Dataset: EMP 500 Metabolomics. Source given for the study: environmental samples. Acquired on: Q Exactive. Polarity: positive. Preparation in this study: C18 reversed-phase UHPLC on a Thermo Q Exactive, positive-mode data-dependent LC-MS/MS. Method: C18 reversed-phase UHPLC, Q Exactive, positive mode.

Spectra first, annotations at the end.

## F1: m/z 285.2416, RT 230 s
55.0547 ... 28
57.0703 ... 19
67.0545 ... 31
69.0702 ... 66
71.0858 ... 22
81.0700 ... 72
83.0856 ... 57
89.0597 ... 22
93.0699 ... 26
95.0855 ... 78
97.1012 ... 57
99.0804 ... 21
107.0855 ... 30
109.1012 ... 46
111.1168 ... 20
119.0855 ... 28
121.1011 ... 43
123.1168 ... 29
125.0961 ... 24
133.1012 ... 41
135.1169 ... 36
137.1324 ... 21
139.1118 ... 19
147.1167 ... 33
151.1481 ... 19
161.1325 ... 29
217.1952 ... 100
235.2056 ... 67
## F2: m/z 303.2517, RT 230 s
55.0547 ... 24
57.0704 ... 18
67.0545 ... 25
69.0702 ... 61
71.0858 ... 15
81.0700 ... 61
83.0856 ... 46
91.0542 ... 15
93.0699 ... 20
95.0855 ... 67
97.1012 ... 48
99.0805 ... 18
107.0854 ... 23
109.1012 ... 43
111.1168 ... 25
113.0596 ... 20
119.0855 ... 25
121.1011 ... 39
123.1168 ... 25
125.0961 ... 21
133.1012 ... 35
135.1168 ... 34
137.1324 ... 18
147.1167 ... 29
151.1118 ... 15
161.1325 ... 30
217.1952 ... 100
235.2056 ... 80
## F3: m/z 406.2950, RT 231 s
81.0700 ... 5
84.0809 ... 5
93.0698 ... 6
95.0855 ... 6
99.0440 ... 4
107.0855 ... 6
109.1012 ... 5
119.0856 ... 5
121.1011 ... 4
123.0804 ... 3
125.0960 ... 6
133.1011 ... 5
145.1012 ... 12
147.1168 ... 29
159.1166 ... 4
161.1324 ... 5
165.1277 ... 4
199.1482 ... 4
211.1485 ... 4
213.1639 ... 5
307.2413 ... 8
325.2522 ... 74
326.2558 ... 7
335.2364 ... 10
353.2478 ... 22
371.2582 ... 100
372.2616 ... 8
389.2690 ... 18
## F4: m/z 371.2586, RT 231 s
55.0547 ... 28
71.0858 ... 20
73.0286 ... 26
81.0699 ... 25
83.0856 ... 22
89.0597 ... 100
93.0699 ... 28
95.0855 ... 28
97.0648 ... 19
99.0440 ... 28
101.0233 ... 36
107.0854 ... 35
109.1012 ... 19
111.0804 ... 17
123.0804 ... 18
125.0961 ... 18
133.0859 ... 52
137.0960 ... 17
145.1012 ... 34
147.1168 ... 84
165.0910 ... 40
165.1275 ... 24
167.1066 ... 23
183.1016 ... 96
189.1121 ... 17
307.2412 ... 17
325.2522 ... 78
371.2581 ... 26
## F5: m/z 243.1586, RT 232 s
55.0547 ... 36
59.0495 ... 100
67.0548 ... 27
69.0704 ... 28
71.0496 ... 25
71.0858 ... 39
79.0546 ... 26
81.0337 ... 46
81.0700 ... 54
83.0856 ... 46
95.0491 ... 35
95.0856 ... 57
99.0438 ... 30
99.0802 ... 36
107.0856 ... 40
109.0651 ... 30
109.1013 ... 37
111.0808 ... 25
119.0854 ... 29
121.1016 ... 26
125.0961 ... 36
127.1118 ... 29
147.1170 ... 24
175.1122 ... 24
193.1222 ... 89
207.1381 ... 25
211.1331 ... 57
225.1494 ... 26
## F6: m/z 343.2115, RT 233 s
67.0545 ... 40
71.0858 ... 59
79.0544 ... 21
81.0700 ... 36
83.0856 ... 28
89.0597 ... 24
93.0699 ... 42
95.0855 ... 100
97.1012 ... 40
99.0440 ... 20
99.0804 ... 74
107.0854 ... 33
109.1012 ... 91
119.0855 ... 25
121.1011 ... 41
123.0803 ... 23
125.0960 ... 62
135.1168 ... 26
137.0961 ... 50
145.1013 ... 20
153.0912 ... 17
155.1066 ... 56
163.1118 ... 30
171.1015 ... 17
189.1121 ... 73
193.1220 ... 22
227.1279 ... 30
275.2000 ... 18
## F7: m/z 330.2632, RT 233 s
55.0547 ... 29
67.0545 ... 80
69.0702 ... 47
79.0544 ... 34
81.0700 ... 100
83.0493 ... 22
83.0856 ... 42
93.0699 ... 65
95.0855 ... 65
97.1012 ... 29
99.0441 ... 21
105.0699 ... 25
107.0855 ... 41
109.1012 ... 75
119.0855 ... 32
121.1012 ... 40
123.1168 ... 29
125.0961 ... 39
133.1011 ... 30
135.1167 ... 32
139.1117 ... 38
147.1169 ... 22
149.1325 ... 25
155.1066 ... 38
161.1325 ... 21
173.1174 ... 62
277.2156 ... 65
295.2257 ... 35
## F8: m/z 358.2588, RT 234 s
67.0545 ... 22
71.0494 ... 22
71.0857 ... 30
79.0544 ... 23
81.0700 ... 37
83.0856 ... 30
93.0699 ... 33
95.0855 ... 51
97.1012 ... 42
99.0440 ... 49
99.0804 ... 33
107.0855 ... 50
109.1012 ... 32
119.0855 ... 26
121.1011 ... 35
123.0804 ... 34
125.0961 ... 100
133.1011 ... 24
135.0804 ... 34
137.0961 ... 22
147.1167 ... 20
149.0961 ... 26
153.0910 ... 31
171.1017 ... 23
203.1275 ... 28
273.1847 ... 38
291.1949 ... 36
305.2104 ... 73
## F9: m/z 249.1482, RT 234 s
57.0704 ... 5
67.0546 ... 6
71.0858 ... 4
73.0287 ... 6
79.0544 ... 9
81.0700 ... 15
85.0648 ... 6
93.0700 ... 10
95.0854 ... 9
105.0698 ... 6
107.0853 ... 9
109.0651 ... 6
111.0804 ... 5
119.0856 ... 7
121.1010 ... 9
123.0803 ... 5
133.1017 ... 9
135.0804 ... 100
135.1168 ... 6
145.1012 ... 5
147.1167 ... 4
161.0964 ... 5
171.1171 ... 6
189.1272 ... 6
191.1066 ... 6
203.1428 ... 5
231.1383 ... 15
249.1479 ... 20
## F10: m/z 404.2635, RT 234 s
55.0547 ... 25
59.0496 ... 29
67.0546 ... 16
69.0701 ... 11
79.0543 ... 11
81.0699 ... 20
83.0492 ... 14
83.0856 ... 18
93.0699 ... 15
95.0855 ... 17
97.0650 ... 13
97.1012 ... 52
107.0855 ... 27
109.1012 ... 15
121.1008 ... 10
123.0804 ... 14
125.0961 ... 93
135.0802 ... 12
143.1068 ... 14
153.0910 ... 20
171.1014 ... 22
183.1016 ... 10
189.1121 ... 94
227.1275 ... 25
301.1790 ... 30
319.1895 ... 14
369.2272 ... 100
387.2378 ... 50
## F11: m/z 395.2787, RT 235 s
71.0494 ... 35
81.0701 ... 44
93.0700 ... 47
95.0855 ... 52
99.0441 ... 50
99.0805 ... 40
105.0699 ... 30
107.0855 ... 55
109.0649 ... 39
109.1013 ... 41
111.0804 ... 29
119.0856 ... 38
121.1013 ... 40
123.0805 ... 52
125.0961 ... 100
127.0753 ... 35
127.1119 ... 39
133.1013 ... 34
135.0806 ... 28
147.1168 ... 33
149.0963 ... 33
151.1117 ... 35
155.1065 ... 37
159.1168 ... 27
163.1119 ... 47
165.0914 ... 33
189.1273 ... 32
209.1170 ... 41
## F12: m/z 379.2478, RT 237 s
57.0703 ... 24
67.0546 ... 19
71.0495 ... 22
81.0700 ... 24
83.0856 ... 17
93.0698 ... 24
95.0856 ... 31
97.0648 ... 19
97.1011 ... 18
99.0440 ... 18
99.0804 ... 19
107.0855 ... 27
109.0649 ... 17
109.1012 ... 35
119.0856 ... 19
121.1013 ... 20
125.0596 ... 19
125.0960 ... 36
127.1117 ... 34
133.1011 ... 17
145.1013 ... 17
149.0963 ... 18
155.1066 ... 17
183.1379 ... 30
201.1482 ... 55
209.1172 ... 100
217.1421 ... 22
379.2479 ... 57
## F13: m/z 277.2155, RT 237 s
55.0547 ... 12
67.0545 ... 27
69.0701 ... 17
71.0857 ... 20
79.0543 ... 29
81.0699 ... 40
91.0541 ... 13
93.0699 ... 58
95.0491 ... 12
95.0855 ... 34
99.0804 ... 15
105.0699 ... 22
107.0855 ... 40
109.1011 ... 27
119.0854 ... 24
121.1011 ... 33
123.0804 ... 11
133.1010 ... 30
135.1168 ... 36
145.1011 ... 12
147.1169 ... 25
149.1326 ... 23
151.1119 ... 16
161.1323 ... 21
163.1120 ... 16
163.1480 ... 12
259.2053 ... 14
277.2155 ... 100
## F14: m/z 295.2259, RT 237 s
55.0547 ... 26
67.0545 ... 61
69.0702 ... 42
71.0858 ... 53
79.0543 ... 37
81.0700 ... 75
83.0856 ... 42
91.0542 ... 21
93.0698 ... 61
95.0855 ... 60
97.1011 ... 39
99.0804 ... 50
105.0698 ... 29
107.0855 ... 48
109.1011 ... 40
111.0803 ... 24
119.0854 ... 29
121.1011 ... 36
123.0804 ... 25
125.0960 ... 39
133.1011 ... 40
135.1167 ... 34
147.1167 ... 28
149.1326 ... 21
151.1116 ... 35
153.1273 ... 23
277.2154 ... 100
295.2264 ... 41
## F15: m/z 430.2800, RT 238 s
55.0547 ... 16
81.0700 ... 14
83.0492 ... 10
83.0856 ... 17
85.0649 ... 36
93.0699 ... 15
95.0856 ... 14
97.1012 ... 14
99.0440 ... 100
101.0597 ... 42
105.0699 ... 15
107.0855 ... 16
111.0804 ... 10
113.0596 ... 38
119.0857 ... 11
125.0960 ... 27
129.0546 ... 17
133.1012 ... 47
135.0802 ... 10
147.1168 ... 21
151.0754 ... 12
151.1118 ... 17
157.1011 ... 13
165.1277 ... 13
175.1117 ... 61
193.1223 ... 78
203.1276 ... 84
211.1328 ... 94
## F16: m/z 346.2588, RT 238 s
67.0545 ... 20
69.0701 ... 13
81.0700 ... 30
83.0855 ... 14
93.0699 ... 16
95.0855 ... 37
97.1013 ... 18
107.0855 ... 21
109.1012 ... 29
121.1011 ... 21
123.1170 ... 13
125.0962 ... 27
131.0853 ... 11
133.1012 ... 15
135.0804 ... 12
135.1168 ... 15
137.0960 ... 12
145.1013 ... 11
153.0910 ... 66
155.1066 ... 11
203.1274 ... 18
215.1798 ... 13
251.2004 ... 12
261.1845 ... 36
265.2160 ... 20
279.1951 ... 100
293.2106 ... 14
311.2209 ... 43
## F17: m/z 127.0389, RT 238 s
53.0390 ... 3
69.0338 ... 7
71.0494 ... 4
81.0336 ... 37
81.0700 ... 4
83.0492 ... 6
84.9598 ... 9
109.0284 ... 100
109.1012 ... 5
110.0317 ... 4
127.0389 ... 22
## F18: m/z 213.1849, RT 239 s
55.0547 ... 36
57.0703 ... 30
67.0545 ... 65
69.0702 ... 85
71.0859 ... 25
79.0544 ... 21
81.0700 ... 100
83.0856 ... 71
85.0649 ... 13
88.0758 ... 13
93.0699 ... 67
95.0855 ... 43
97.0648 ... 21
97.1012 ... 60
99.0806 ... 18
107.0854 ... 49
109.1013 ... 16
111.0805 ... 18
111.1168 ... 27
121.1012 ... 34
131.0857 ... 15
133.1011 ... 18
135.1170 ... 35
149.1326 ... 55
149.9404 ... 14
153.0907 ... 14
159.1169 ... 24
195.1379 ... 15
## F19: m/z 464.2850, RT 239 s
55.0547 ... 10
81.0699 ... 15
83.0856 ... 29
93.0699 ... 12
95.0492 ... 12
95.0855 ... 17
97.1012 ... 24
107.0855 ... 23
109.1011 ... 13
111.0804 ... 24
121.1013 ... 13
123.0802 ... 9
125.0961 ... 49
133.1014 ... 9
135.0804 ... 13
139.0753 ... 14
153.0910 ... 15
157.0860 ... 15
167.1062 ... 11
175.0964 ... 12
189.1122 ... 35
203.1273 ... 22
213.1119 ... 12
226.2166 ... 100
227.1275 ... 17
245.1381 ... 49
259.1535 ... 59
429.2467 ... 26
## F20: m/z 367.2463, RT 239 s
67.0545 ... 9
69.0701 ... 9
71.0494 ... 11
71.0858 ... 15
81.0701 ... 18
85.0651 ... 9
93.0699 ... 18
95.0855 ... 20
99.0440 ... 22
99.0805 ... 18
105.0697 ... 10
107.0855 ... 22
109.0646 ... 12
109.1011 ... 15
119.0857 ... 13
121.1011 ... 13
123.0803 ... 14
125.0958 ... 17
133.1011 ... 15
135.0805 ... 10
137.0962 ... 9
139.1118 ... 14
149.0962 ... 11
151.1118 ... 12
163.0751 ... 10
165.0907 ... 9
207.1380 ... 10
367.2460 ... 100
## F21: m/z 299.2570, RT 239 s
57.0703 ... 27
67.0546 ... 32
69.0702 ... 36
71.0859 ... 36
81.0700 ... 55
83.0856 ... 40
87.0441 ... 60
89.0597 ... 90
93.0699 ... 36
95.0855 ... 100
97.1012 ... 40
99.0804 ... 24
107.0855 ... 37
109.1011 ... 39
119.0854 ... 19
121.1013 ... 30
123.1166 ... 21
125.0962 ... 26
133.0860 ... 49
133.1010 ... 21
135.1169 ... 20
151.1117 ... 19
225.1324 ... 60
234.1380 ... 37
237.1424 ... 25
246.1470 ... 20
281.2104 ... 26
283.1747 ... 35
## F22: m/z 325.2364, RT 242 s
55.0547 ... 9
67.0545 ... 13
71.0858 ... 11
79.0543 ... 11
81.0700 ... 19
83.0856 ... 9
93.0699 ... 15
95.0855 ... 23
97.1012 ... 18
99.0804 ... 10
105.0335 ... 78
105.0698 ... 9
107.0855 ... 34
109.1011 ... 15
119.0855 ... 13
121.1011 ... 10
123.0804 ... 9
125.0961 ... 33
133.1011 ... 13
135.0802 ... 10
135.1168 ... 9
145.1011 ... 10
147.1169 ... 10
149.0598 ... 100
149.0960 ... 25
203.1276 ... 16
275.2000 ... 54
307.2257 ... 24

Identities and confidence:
F1 (285.2416): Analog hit: Methyl 12-hydroxyoctadecanoate | CCCCCCC(O)CCCCCCCCCCC(=O)OC | [M+H]+ | delta -30.0470 | -C2H6. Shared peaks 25, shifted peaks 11. Likely C17H32O3, observed as [M+H]+. The formula is firmer than the structure.
F2 (303.2517): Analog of Nephrosteranic acid (CCCCCCCCCCCC1OC(=O)C(C)C1C(=O)O); mass difference +4.0313, +H4. 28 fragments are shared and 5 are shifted. Likely C17H34O4, observed as [M+H]+. The formula is firmer than the structure.
F3 (406.2950): Composition C24H40NO4+; not identified further. Likely class: Steroids and steroid derivatives.
F4 (371.2586): Composition C24H35O3+; not identified further. (p = 0.91)
F5 (243.1586): Composition C13H23O4+; not identified further. Another ion of the same compound would help confirm this. (p = 0.98)
F6 (343.2115): Ion C18H31O6+, likely [M+H]+ of C18H30O6; structure open.
F7 (330.2632): Ion C18H36NO4+, likely [M+NH4]+ of C18H32O4; structure open. (p = 0.99)
F8 (358.2588): Ion C19H36NO5+, likely [M+NH4]+ of C19H32O5; structure open. Likely class: Fatty Acyls. (p = 0.97)
F9 (249.1482): Composition C15H21O3+; not identified further. (p = 1.00)
F10 (404.2635): Ion C20H38NO7+, likely [M+NH4]+ of C20H34O7; structure open. (p = 0.94)
F11 (395.2787): Composition C23H39O5+; not identified further. Another ion of the same compound would help confirm this.
F12 (379.2478): Composition C22H35O5+; not identified further.
F13 (277.2155): Composition C18H29O2+; not identified further. (p = 1.00)
F14 (295.2259): Composition C18H31O3+; not identified further. (p = 1.00)
F15 (430.2800): Ion C22H40NO7+, likely [M+NH4]+ of C22H36O7; structure open.
F16 (346.2588): Composition C18H36NO5+; not identified further. (p = 1.00)
F17 (127.0389): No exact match. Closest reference: 3,4-dihydroxyphenylglycol, OCC(O)c1ccc(O)c(O)c1 ([M+H-H2O]+ 153.0546), shifted by -26.0157 (-C2H2). (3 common, 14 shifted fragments) Ion formula C6H7O3+. The link is tentative.
F18 (213.1849): Composition C13H25O2+; not identified further.
F19 (464.2850): Composition C22H42NO9+; not identified further. (p = 1.00)
F20 (367.2463): Tentative composition C21H35O5+.
F21 (299.2570): Composition C18H35O3+; not identified further. (p = 1.00)
F22 (325.2364): Ion C19H33O4+, likely [M+H]+ of C19H32O4; structure open.
